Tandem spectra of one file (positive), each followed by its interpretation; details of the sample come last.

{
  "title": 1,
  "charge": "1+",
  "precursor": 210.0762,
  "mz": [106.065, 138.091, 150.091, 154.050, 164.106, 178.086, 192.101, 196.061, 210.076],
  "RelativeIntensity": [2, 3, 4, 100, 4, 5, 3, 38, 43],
  "ion": ["", "", "", "C7H8NO3+ (loss of C3H4O)", "", "", "", "C9H10NO4+ (loss of CH2)", "C10H12NO4+ (precursor)"]
}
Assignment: The ion is C10H12NO4+. Retention 5.8 min.

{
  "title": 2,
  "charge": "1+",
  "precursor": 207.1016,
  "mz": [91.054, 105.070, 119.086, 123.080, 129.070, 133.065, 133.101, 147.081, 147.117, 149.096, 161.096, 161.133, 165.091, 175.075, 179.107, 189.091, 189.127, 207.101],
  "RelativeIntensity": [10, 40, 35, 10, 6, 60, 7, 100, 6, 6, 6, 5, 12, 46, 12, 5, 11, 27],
  "ion": ["C7H7+", "C8H9+", "C9H11+ (loss of C3H4O3)", "C8H11O+ (loss of C4H4O2)", "C10H9+ (loss of C2H6O3)", "C9H9O+ (loss of C3H6O2)", "C10H13+ (loss of C2H2O3)", "C10H11O+ (loss of C2H4O2)", "", "C10H13O+ (loss of C2H2O2)", "C11H13O+ (loss of CH2O2)", "", "C10H13O2+ (loss of C2H2O)", "C11H11O2+ (loss of CH4O)", "C11H15O2+ (loss of CO)", "C12H13O2+ (loss of H2O)", "", "C12H15O3+ (precursor)"]
}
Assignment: The ion is C12H15O3+. Retention 6.4 min.

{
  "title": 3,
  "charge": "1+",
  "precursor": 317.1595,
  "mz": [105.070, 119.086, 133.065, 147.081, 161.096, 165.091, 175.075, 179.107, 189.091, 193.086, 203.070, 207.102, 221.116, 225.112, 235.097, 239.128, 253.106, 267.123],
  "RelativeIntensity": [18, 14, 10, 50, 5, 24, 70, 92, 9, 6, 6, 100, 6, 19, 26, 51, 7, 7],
  "ion": ["C8H9+", "C9H11+", "C9H9O+", "C10H11O+", "C11H13O+", "C10H13O2+", "", "C11H15O2+", "C12H13O2+", "", "C12H11O3+", "C12H15O3+", "C13H17O3+ (loss of C2H8O4)", "C12H17O4+ (loss of C3H8O3)", "C13H15O4+ (loss of C2H10O3)", "C13H19O4+ (loss of C2H6O3)", "", "C14H19O5+ (loss of CH6O2)"]
}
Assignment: Likely formula C15H24O7 ([M+H]+, ion C15H25O7+). Retention 6.5 min.

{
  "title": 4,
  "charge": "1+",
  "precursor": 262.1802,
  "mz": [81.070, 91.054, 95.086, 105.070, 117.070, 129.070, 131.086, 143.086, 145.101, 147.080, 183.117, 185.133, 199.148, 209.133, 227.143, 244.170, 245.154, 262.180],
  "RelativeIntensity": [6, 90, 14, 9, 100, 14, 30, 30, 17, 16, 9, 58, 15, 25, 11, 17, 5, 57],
  "ion": ["C6H9+", "C7H7+", "C7H11+", "C8H9+", "C9H9+", "C10H9+", "C10H11+", "C11H11+", "C11H13+", "C10H11O+", "C14H15+ (loss of C2H9NO2)", "C14H17+ (loss of C2H7NO2)", "C15H19+ (loss of CH5NO2)", "C16H17+ (loss of 2 H2O + NH3)", "C16H19O+ (loss of H2O + NH3)", "C16H22NO+ (loss of H2O)", "C16H21O2+ (loss of NH3)", "C16H24NO2+ (precursor)"]
}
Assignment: The ion is C16H24NO2+. Retention 5.9 min.

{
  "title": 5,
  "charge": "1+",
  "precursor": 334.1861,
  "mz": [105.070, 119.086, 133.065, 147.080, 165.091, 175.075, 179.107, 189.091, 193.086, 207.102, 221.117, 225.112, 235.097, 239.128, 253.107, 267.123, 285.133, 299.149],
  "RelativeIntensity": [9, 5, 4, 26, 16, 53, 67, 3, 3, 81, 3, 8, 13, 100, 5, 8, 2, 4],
  "ion": ["C8H9+", "C9H11+", "C9H9O+", "C10H11O+", "C10H13O2+", "C11H11O2+", "C11H15O2+", "", "", "C12H15O3+", "", "C12H17O4+", "C13H15O4+ (loss of C2H13NO3)", "C13H19O4+ (loss of C2H9NO3)", "C13H17O5+ (loss of C2H11NO2)", "C14H19O5+ (loss of CH9NO2)", "", "C15H23O6+ (loss of H2O + NH3)"]
}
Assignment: Likely formula C15H24O7 ([M+NH4]+, ion C15H28NO7+). Retention 6.1 min.

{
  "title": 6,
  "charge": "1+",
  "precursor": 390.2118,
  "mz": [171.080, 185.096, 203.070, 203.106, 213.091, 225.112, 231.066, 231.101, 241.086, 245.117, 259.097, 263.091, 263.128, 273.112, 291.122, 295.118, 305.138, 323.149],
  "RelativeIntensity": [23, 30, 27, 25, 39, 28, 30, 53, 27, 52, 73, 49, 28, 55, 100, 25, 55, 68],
  "ion": ["C12H11O+", "C13H13O+", "C12H11O3+", "C13H15O2+", "C14H13O2+", "C12H17O4+", "", "", "", "C15H17O3+", "C15H15O4+", "", "C15H19O4+", "C16H17O4+", "C16H19O5+ (loss of C2H13NO3)", "C15H19O6+ (loss of C3H13NO2)", "C17H21O5+ (loss of CH11NO3)", "C17H23O6+ (loss of CH9NO2)"]
}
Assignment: Likely formula C18H28O8 ([M+NH4]+, ion C18H32NO8+). Retention 6.5 min.

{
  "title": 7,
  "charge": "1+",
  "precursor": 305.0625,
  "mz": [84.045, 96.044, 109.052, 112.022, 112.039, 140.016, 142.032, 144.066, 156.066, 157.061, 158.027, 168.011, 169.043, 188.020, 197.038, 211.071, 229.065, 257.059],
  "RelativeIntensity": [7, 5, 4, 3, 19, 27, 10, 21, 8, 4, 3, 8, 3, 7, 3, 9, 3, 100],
  "ion": ["C4H6NO+", "C5H6NO+", "", "", "C5H6NO2+", "C6H6NOS+", "C6H8NOS+", "C6H10NO3+", "C7H10NO3+", "C6H9N2O3+", "", "C7H6NO2S+", "", "C7H10NOS2+", "", "C9H11N2O4+ (loss of C2H6S2)", "", "C10H13N2O4S+ (loss of CH4S)"]
}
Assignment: The ion is C11H17N2O4S2+. Retention 6.0 min.

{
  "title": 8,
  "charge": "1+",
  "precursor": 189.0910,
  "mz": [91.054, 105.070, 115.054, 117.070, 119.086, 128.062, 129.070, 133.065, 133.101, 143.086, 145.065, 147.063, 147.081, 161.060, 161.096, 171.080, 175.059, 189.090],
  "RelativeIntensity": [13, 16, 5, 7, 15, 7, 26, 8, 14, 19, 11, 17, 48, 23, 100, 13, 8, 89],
  "ion": ["C7H7+ (loss of C5H6O2)", "C8H9+ (loss of C4H4O2)", "C9H7+ (loss of C3H6O2)", "C9H9+ (loss of C3H4O2)", "C9H11+ (loss of C3H2O2)", "", "C10H9+ (loss of C2H4O2)", "C9H9O+ (loss of C3H4O)", "C10H13+ (loss of C2O2)", "C11H11+ (loss of CH2O2)", "C10H9O+ (loss of C2H4O)", "", "C10H11O+ (loss of C2H2O)", "C10H9O2+ (loss of C2H4)", "C11H13O+ (loss of CO)", "C12H11O+ (loss of H2O)", "", "C12H13O2+ (precursor)"]
}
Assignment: The ion is C12H13O2+. Retention 6.6 min.

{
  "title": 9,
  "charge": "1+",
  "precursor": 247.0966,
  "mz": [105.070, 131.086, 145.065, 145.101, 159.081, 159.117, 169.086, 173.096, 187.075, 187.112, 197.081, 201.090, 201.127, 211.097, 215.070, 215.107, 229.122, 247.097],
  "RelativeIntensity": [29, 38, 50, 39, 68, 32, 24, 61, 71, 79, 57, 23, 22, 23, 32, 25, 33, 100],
  "ion": ["C8H9+", "C10H11+", "C10H9O+", "C11H13+", "C11H11O+ (loss of C3H4O3)", "C12H15+ (loss of C2O4)", "", "C12H13O+ (loss of C2H2O3)", "C12H11O2+ (loss of C2H4O2)", "", "C10H13O4+ (loss of C4H2)", "C13H13O2+ (loss of CH2O2)", "", "", "C13H11O3+ (loss of CH4O)", "", "", "C14H15O4+ (precursor)"]
}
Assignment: The ion is C14H15O4+. Retention 6.0 min.

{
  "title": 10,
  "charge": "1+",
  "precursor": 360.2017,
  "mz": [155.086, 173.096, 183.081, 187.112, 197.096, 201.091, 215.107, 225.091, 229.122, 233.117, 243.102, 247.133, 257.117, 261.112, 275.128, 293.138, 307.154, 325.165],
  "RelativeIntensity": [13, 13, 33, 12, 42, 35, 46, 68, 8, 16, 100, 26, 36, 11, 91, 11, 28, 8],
  "ion": ["C12H11+", "C12H13O+", "C13H11O+", "C13H15O+", "C14H13O+", "", "C14H15O2+", "", "C15H17O2+", "C14H17O3+", "C15H15O3+", "C15H19O3+", "C16H17O3+", "C15H17O4+ (loss of C2H13NO3)", "C16H19O4+ (loss of CH11NO3)", "C16H21O5+ (loss of CH9NO2)", "C17H23O5+ (loss of 2 H2O + NH3)", "C17H25O6+ (loss of H2O + NH3)"]
}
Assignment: Likely formula C17H26O7 ([M+NH4]+, ion C17H30NO7+). Retention 6.2 min.

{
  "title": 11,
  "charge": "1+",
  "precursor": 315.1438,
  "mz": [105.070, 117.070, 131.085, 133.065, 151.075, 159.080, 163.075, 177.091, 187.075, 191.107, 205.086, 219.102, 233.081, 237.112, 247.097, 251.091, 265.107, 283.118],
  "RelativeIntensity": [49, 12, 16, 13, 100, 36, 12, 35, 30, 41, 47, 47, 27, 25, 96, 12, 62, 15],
  "ion": ["C8H9+", "C9H9+", "C10H11+", "C9H9O+", "C9H11O2+", "C11H11O+", "C10H11O2+", "C11H13O2+", "C12H11O2+", "C12H15O2+", "C12H13O3+", "C13H15O3+ (loss of C2H8O4)", "C13H13O4+ (loss of C2H10O3)", "C13H17O4+ (loss of C2H6O3)", "C14H15O4+ (loss of CH8O3)", "C13H15O5+ (loss of C2H8O2)", "C14H17O5+ (loss of CH6O2)", "C14H19O6+ (loss of CH4O)"]
}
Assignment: Likely formula C15H22O7 ([M+H]+, ion C15H23O7+). Retention 5.9 min.

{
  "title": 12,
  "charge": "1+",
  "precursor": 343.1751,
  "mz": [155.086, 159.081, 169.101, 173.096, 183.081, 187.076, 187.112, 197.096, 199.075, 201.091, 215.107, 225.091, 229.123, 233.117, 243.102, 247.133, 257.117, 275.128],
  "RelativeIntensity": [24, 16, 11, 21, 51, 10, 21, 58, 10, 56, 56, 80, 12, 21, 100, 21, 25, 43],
  "ion": ["C12H11+", "C11H11O+", "C13H13+", "C12H13O+", "C13H11O+", "C12H11O2+", "C13H15O+", "C14H13O+", "", "", "C14H15O2+", "C15H13O2+", "C15H17O2+", "C14H17O3+", "C15H15O3+", "C15H19O3+ (loss of C2H8O4)", "C16H17O3+ (loss of CH10O4)", "C16H19O4+ (loss of CH8O3)"]
}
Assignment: The ion is C17H27O7+. Retention 6.2 min.

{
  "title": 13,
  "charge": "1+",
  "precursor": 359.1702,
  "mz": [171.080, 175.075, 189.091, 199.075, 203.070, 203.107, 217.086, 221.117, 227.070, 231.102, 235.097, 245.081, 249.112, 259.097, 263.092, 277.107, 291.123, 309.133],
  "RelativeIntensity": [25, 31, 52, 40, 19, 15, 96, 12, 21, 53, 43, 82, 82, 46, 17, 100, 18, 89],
  "ion": ["C12H11O+", "C11H11O2+", "C12H13O2+", "", "", "", "", "C13H17O3+", "C14H11O3+", "C14H15O3+", "", "C14H13O4+", "C14H17O4+", "C15H15O4+", "C14H15O5+ (loss of C3H12O3)", "C15H17O5+ (loss of C2H10O3)", "C16H19O5+ (loss of CH8O3)", "C16H21O6+ (loss of CH6O2)"]
}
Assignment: Likely formula C17H26O8 ([M+H]+, ion C17H27O8+). Retention 6.1 min.

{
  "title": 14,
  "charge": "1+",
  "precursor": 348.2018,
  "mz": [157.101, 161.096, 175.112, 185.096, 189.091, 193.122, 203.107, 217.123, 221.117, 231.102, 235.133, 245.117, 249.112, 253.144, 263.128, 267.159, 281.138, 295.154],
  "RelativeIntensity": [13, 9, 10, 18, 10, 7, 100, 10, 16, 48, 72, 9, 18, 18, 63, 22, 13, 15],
  "ion": ["C12H13+", "C11H13O+", "C12H15O+", "C13H13O+", "C12H13O2+", "", "C13H15O2+", "C14H17O2+", "C13H17O3+", "C14H15O3+", "C14H19O3+", "C15H17O3+", "C14H17O4+ (loss of C2H13NO3)", "C14H21O4+ (loss of C2H9NO3)", "C15H19O4+ (loss of CH11NO3)", "C15H23O4+ (loss of CH7NO3)", "C15H21O5+ (loss of CH9NO2)", "C16H23O5+ (loss of 2 H2O + NH3)"]
}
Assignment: Likely formula C16H26O7 ([M+NH4]+, ion C16H30NO7+). Retention 5.8 min.

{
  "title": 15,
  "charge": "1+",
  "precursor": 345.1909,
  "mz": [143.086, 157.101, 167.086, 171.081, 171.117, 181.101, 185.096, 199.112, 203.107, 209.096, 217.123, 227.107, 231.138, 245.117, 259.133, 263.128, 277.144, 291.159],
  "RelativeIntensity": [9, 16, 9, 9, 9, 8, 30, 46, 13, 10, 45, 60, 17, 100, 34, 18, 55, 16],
  "ion": ["C11H11+", "C12H13+", "C13H11+", "C12H11O+", "C13H15+", "C14H13+", "C13H13O+", "C14H15O+", "", "", "C14H17O2+", "C15H15O2+", "C15H19O2+", "C15H17O3+", "C16H19O3+ (loss of CH10O4)", "C15H19O4+ (loss of C2H10O3)", "C16H21O4+ (loss of CH8O3)", "C17H23O4+ (loss of 3 H2O)"]
}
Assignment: Likely formula C17H28O7 ([M+H]+, ion C17H29O7+). Retention 6.3 min.

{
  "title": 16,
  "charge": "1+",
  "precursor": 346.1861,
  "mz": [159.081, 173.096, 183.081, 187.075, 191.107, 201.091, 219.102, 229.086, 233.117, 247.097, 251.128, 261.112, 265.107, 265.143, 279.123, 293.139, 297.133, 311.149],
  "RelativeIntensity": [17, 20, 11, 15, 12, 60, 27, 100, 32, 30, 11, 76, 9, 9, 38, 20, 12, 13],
  "ion": ["C11H11O+", "C12H13O+", "C13H11O+", "C12H11O2+", "", "C13H13O2+", "C13H15O3+", "C14H13O3+", "C14H17O3+", "C14H15O4+ (loss of C2H13NO3)", "C14H19O4+ (loss of C2H9NO3)", "C15H17O4+ (loss of CH11NO3)", "C14H17O5+ (loss of C2H11NO2)", "C15H21O4+ (loss of CH7NO3)", "C15H19O5+ (loss of CH9NO2)", "C16H21O5+ (loss of 2 H2O + NH3)", "C15H21O6+ (loss of CH7NO)", "C16H23O6+ (loss of H2O + NH3)"]
}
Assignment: Likely formula C16H24O7 ([M+NH4]+, ion C16H28NO7+). Retention 6.1 min.

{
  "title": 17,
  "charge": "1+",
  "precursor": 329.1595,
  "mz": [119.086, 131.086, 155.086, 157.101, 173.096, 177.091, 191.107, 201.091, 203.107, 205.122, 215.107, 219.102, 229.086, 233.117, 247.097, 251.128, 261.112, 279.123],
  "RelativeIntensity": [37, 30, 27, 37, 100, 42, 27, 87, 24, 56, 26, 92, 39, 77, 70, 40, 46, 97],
  "ion": ["C9H11+", "C10H11+", "C12H11+", "C12H13+", "C12H13O+", "C11H13O2+", "C12H15O2+", "C13H13O2+", "C13H15O2+", "C13H17O2+", "C14H15O2+", "C13H15O3+", "C14H13O3+", "C14H17O3+ (loss of C2H8O4)", "C14H15O4+ (loss of C2H10O3)", "C14H19O4+ (loss of C2H6O3)", "C15H17O4+ (loss of CH8O3)", "C15H19O5+ (loss of CH6O2)"]
}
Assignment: Likely formula C16H24O7 ([M+H]+, ion C16H25O7+). Retention 6.5 min.

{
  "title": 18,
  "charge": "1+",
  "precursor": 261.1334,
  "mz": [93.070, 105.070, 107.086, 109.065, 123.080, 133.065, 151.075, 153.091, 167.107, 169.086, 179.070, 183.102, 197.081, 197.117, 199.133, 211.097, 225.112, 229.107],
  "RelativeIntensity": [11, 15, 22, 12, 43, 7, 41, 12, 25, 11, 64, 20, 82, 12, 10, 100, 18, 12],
  "ion": ["C7H9+", "C8H9+", "C8H11+", "C7H9O+", "C8H11O+", "C9H9O+", "C9H11O2+", "C9H13O2+", "C10H15O2+ (loss of C2H6O4)", "C9H13O3+ (loss of C3H8O3)", "C10H11O3+ (loss of C2H10O3)", "C10H15O3+ (loss of C2H6O3)", "C10H13O4+ (loss of C2H8O2)", "C11H17O3+ (loss of CH2O2 + H2O)", "C11H19O3+ (loss of CH2O3)", "C11H15O4+ (loss of CH6O2)", "C12H17O4+ (loss of 2 H2O)", "C11H17O5+ (loss of CH4O)"]
}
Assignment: Likely formula C12H20O6 ([M+H]+, ion C12H21O6+). Retention 6.1 min.

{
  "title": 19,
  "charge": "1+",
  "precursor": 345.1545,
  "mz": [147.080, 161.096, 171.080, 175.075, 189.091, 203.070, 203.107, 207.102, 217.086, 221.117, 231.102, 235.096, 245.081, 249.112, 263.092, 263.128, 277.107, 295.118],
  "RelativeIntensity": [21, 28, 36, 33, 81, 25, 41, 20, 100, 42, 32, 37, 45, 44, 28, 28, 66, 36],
  "ion": ["C10H11O+", "C11H13O+", "C12H11O+", "C11H11O2+", "C12H13O2+", "", "C13H15O2+", "C12H15O3+", "C13H13O3+", "C13H17O3+", "C14H15O3+", "C13H15O4+", "C14H13O4+", "C14H17O4+ (loss of C2H8O4)", "C14H15O5+ (loss of C2H10O3)", "C15H19O4+ (loss of CH6O4)", "C15H17O5+ (loss of CH8O3)", "C15H19O6+ (loss of CH6O2)"]
}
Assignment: The ion is C16H25O8+. Class: Carboxylic acids and derivatives. Retention 5.9 min.

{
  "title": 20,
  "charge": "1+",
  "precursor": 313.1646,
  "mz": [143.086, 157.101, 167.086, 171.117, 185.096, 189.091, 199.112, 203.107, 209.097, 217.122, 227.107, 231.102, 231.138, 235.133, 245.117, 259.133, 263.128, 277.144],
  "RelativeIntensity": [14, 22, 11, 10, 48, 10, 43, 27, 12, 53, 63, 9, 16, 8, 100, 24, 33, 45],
  "ion": ["C11H11+", "C12H13+", "C13H11+", "C13H15+", "C13H13O+", "", "C14H15O+", "C13H15O2+", "C15H13O+", "C14H17O2+ (loss of C2H8O4)", "C15H15O2+ (loss of CH10O4)", "C14H15O3+ (loss of C2H10O3)", "C15H19O2+ (loss of CH6O4)", "C14H19O3+ (loss of C2H6O3)", "C15H17O3+ (loss of CH8O3)", "C16H19O3+ (loss of 3 H2O)", "C15H19O4+ (loss of CH6O2)", "C16H21O4+ (loss of 2 H2O)"]
}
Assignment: Likely formula C16H24O6 ([M+H]+, ion C16H25O6+). Retention 6.2 min.

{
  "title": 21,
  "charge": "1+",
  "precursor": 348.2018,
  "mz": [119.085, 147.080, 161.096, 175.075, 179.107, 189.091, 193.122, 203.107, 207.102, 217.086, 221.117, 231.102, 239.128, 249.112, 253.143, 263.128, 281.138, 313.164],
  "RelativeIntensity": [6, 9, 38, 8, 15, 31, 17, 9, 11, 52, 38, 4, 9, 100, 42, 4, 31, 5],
  "ion": ["C9H11+", "C10H11O+", "C11H13O+", "C11H11O2+", "C11H15O2+", "C12H13O2+", "", "C13H15O2+", "", "C13H13O3+", "C13H17O3+", "C14H15O3+", "C13H19O4+", "C14H17O4+ (loss of C2H13NO3)", "C14H21O4+ (loss of C2H9NO3)", "C15H19O4+ (loss of CH11NO3)", "C15H21O5+ (loss of CH9NO2)", "C16H25O6+ (loss of H2O + NH3)"]
}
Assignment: Likely formula C16H26O7 ([M+NH4]+, ion C16H30NO7+). Retention 6.5 min.

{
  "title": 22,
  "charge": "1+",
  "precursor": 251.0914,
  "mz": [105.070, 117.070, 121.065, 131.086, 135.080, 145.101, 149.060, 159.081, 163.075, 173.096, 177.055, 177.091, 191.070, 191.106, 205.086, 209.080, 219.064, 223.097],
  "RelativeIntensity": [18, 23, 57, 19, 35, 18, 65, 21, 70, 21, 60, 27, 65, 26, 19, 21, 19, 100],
  "ion": ["C8H9+", "C9H9+", "C8H9O+", "C10H11+", "C9H11O+", "C11H13+", "C9H9O2+", "C11H11O+ (loss of C2H4O4)", "C10H11O2+ (loss of C3H4O3)", "C12H13O+ (loss of CH2O4)", "C10H9O3+ (loss of C3H6O2)", "C11H13O2+ (loss of C2H2O3)", "C11H11O3+ (loss of C2H4O2)", "", "C12H13O3+ (loss of CH2O2)", "C11H13O4+ (loss of C2H2O)", "", "C12H15O4+ (loss of CO)"]
}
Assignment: The ion is C13H15O5+. Retention 5.9 min.

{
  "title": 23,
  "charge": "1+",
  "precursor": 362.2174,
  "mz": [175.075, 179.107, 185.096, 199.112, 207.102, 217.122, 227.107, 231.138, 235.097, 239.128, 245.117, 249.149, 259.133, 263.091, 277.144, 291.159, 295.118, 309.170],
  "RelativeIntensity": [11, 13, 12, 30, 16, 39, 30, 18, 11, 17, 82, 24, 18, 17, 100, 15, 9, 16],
  "ion": ["C11H11O2+", "C11H15O2+", "C13H13O+", "C14H15O+", "", "C14H17O2+", "", "C15H19O2+", "", "", "C15H17O3+", "C15H21O3+", "C16H19O3+", "", "C16H21O4+ (loss of CH11NO3)", "C17H23O4+ (loss of H9NO3)", "", "C17H25O5+ (loss of 2 H2O + NH3)"]
}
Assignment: Likely formula C17H28O7 ([M+NH4]+, ion C17H32NO7+). Retention 6.4 min.

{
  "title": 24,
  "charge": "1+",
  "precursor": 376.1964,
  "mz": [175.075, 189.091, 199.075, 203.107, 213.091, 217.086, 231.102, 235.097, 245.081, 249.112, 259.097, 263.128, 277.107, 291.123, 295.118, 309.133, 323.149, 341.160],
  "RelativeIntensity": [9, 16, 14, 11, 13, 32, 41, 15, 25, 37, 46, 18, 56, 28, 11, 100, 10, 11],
  "ion": ["C11H11O2+", "C12H13O2+", "C13H11O2+", "C13H15O2+", "C14H13O2+", "", "C14H15O3+", "", "C14H13O4+", "C14H17O4+", "C15H15O4+", "C15H19O4+", "C15H17O5+ (loss of C2H13NO3)", "C16H19O5+ (loss of CH11NO3)", "C15H19O6+ (loss of C2H11NO2)", "C16H21O6+ (loss of CH9NO2)", "C17H23O6+ (loss of 2 H2O + NH3)", "C17H25O7+ (loss of H2O + NH3)"]
}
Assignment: Likely formula C17H26O8 ([M+NH4]+, ion C17H30NO8+). Class: Carboxylic acids and derivatives. Retention 6.1 min.

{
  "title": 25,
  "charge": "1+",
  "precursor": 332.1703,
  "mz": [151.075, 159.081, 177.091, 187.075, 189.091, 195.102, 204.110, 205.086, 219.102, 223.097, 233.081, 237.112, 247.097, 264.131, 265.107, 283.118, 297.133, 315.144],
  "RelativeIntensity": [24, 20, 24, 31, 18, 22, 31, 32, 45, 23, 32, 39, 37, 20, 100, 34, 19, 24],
  "ion": ["C9H11O2+", "C11H11O+", "C11H13O2+", "C12H11O2+", "C12H13O2+", "C11H15O3+", "", "C12H13O3+", "C13H15O3+", "C12H15O4+", "C13H13O4+ (loss of C2H13NO3)", "C13H17O4+ (loss of C2H9NO3)", "C14H15O4+ (loss of CH11NO3)", "", "C14H17O5+ (loss of CH9NO2)", "C14H19O6+ (loss of CH7NO)", "C15H21O6+ (loss of H2O + NH3)", "C15H23O7+ (loss of NH3)"]
}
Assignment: Likely formula C15H22O7 ([M+NH4]+, ion C15H26NO7+). Retention 5.8 min.

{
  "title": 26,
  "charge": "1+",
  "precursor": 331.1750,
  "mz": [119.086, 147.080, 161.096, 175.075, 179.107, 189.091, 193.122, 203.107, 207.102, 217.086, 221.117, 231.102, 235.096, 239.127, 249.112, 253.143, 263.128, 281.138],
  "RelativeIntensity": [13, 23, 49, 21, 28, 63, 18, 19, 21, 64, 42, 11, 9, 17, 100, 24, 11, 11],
  "ion": ["C9H11+", "C10H11O+", "C11H13O+", "C11H11O2+", "C11H15O2+", "", "C12H17O2+", "C13H15O2+", "", "C13H13O3+", "C13H17O3+", "C14H15O3+", "C13H15O4+ (loss of C3H12O3)", "C13H19O4+ (loss of C3H8O3)", "C14H17O4+ (loss of C2H10O3)", "C14H21O4+ (loss of C2H6O3)", "C15H19O4+ (loss of CH8O3)", "C15H21O5+ (loss of CH6O2)"]
}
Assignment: Likely formula C16H26O7 ([M+H]+, ion C16H27O7+). Retention 6.5 min.

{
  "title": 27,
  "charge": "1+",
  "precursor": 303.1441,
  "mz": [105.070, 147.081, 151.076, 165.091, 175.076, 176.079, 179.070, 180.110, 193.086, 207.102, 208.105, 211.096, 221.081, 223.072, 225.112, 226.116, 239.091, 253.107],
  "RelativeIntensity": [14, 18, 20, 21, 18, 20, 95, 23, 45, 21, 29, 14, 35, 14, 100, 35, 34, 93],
  "ion": ["C8H9+", "C10H11O+", "C9H11O2+", "C10H13O2+", "C11H11O2+", "", "", "", "C11H13O3+", "C12H15O3+ (loss of C2H8O4)", "", "C11H15O4+ (loss of C3H8O3)", "C12H13O4+ (loss of C2H10O3)", "", "C12H17O4+ (loss of C2H6O3)", "", "C12H15O5+ (loss of C2H8O2)", "C13H17O5+ (loss of CH6O2)"]
}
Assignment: Likely formula C14H22O7 ([M+H]+, ion C14H23O7+). Retention 5.8 min.

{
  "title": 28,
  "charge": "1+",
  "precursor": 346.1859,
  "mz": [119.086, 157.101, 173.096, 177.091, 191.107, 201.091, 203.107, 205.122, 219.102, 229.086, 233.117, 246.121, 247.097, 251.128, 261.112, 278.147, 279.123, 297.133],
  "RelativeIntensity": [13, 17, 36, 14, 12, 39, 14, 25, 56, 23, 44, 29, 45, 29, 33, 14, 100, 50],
  "ion": ["C9H11+", "C12H13+", "C12H13O+", "C11H13O2+", "", "C13H13O2+", "C13H15O2+", "C13H17O2+", "C13H15O3+", "C14H13O3+", "C14H17O3+", "", "C14H15O4+ (loss of C2H13NO3)", "C14H19O4+ (loss of C2H9NO3)", "C15H17O4+ (loss of CH11NO3)", "", "C15H19O5+ (loss of CH9NO2)", "C15H21O6+ (loss of CH7NO)"]
}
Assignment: Likely formula C16H24O7 ([M+NH4]+, ion C16H28NO7+). Retention 6.5 min.

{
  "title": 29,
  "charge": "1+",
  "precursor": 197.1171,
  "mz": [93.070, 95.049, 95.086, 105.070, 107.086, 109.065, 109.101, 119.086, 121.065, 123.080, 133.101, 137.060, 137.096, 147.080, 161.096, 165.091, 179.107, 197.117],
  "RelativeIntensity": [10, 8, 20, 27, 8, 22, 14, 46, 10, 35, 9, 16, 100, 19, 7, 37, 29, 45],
  "ion": ["C7H9+", "C6H7O+", "C7H11+", "C8H9+ (loss of C3H8O3)", "C8H11+ (loss of C3H6O3)", "C7H9O+ (loss of C4H8O2)", "C8H13+ (loss of C3H4O3)", "C9H11+ (loss of C2H6O3)", "C8H9O+ (loss of C3H8O2)", "C8H11O+ (loss of C3H6O2)", "C10H13+ (loss of CH2O2 + H2O)", "C8H9O2+ (loss of C3H8O)", "C9H13O+ (loss of C2H4O2)", "C10H11O+ (loss of CH6O2)", "C11H13O+ (loss of 2 H2O)", "C10H13O2+ (loss of CH4O)", "C11H15O2+ (loss of H2O)", "C11H17O3+ (precursor)"]
}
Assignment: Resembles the [M+H]+ spectrum of Methyl jasmonate (CCC=CCC1C(=O)CCC1CC(=O)OC, m/z 225.1485); the precursor differs by -C2H4. So [M+H]+ of C11H16O3. The formula is firmer than the structure. Retention 6.2 min.

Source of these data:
Source given for the study: environmental samples
MS platform: Q Exactive
Material: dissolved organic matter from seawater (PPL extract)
Extract: solid phase extraction (PPL), methanol
Method: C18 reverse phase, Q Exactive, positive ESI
Title: Lab ETNP 2017 and 2018
